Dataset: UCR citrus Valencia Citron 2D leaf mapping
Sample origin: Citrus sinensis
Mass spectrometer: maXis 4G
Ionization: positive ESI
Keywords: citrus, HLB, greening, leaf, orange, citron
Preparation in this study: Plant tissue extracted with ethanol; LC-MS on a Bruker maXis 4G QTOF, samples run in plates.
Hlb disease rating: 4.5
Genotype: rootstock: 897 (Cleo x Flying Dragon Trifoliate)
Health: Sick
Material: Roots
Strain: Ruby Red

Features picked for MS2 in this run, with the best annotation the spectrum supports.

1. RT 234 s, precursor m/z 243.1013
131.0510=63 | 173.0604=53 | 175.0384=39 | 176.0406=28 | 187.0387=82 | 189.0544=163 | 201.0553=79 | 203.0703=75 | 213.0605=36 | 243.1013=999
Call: Composition C15H15O3+; not identified further. Class: Coumarins and derivatives.
Peaks: 243.1013 = C15H15O3+ (precursor) | 203.0703 = C12H11O3+ | 201.0553 = C12H9O3+ | 189.0544 = C11H9O3+ | 187.0387 = C11H7O3+ | 175.0384 = C10H7O3+ | 173.0604 = C11H9O2+

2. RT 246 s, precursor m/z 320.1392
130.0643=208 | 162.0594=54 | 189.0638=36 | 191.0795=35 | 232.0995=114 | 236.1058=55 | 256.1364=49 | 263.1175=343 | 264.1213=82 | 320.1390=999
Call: Likely formula C19H17N3O2 ([M+H]+, ion C19H18N3O2+).
Peaks: 320.1390 = C19H18N3O2+ (precursor) | 263.1175 = C17H15N2O+ | 236.1058 = C16H14NO+ | 130.0643 = C9H8N+

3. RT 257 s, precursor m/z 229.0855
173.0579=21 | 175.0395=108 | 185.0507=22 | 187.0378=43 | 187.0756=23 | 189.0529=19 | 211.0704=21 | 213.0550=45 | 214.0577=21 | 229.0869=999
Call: Likely formula C14H12O3 ([M+H]+, ion C14H13O3+).
Peaks: 229.0869 = C14H13O3+ (precursor) | 213.0550 = C13H9O3+ | 189.0529 = C11H9O3+ | 187.0756 = C12H11O2+ | 187.0378 = C11H7O3+ | 175.0395 = C10H7O3+
Chance of each structure for C14H12O3 [M+H]+: Seselin, CC1(C)C=Cc2c(ccc3ccc(=O)oc23)O1 (0.18) | Xanthyletin, CC1(C)C=Cc2cc3ccc(=O)oc3cc2O1 (0.11) | other (0.71)

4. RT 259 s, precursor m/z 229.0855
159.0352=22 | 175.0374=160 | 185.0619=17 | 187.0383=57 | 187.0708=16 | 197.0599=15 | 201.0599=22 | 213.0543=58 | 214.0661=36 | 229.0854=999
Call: Composition C14H13O3+; not identified further. Class: Coumarins and derivatives.
Peaks: 229.0854 = C14H13O3+ (precursor) | 213.0543 = C13H9O3+ | 197.0599 = C13H9O2+ | 187.0383 = C11H7O3+ | 175.0374 = C10H7O3+
Chance of each structure: Seselin, CC1(C)C=Cc2c(ccc3ccc(=O)oc23)O1 as [M+H]+ (0.14) | Marmesin, CC(C)(O)C1Cc2cc3ccc(=O)oc3cc2O1 as [M+H-H2O]+ (0.07) | 2,2-dimethylpyrano[2,3-b]chromen-5-one, CC1(C)C=Cc2c(oc3ccccc3c2=O)O1 as [M+H]+ (0.05) | other (0.74)

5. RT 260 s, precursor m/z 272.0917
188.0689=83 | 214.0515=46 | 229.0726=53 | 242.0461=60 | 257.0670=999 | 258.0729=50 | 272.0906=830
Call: Likely formula C15H13NO4 ([M+H]+, ion C15H14NO4+).
Peaks: 272.0906 = C15H14NO4+ (precursor) | 242.0461 = C13H8NO4+ | 214.0515 = C12H8NO3+ | 188.0689 = C11H10NO2+

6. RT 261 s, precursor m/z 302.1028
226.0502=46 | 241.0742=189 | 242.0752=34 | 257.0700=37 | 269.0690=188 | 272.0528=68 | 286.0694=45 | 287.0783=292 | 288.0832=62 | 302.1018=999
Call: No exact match. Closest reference: 2-hydroxy-1,3-dimethoxy-10-methylacridin-9-one, COc1cc2c(c(OC)c1O)c(=O)c1ccccc1n2C ([M+H]+ 286.1074), shifted by +15.9949 (+O). (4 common, 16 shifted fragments) Likely C16H15NO5, observed as [M+H]+. The formula is firmer than the structure.
Peaks: 302.1018 = C16H16NO5+ (precursor) | 286.0694 = C15H12NO5+ | 272.0528 = C14H10NO5+ | 226.0502 = C13H8NO3+

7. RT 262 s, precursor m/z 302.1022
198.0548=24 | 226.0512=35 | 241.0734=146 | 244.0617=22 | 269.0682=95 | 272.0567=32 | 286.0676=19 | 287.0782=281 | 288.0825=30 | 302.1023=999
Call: Level 3: related to the [M+H]+ ion of 2-hydroxy-1,3-dimethoxy-10-methylacridin-9-one, COc1cc2c(c(OC)c1O)c(=O)c1ccccc1n2C, with +O (+15.9949 Da). 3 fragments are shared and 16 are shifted. Formula C16H15NO5, [M+H]+. Probably an extra oxygen (hydroxylated or oxidized form); the site is not known. The link is tentative.
Peaks: 302.1023 = C16H16NO5+ (precursor) | 272.0567 = C14H10NO5+ | 244.0617 = C13H10NO4+ | 226.0512 = C13H8NO3+ | 198.0548 = C12H8NO2+

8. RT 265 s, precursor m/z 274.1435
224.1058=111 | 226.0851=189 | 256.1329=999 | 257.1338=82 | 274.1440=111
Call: Likely formula C16H19NO3 ([M+H]+, ion C16H20NO3+). Class: Quinolines and derivatives.
Peaks: 274.1440 = C16H20NO3+ (precursor) | 256.1329 = C16H18NO2+ | 226.0851 = C14H12NO2+ | 224.1058 = C15H14NO+
Chance of each structure for C16H19NO3 [M+H]+: COc1c(C=CC(C)(C)O)c(=O)n(C)c2ccccc12 (0.45) | other (0.55)

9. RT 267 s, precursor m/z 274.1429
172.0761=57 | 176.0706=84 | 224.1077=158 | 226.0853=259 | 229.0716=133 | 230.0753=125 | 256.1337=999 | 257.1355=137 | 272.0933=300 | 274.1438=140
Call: Likely formula C16H19NO3 ([M+H]+, ion C16H20NO3+). Class: Quinolines and derivatives.
Peaks: 274.1438 = C16H20NO3+ (precursor) | 256.1337 = C16H18NO2+ | 226.0853 = C14H12NO2+ | 224.1077 = C15H14NO+ | 176.0706 = C10H10NO2+ | 172.0761 = C11H10NO+
Chance of each structure for C16H19NO3 [M+H]+: COc1c(C=CC(C)(C)O)c(=O)n(C)c2ccccc12 (0.30) | other (0.70)

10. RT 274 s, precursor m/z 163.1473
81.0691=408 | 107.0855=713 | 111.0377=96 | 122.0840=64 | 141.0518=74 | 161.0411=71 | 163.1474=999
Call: Composition C12H19+; not identified further.
Peaks: 163.1474 = C12H19+ (precursor) | 107.0855 = C8H11+ | 81.0691 = C6H9+

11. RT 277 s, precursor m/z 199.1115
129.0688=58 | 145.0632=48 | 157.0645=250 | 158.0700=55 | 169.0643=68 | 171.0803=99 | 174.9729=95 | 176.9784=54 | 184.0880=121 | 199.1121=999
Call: Composition C14H15O+; not identified further.
Peaks: 199.1121 = C14H15O+ (precursor) | 171.0803 = C12H11O+ | 169.0643 = C12H9O+ | 157.0645 = C11H9O+ | 145.0632 = C10H9O+ | 129.0688 = C10H9+

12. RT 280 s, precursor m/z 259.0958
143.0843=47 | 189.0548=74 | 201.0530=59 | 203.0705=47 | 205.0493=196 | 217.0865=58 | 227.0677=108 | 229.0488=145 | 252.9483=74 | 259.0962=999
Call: Composition C15H15O4+; not identified further.
Peaks: 259.0962 = C15H15O4+ (precursor) | 229.0488 = C13H9O4+ | 217.0865 = C13H13O3+ | 205.0493 = C11H9O4+ | 203.0705 = C12H11O3+ | 201.0530 = C12H9O3+ | 189.0548 = C11H9O3+ | 143.0843 = C11H11+
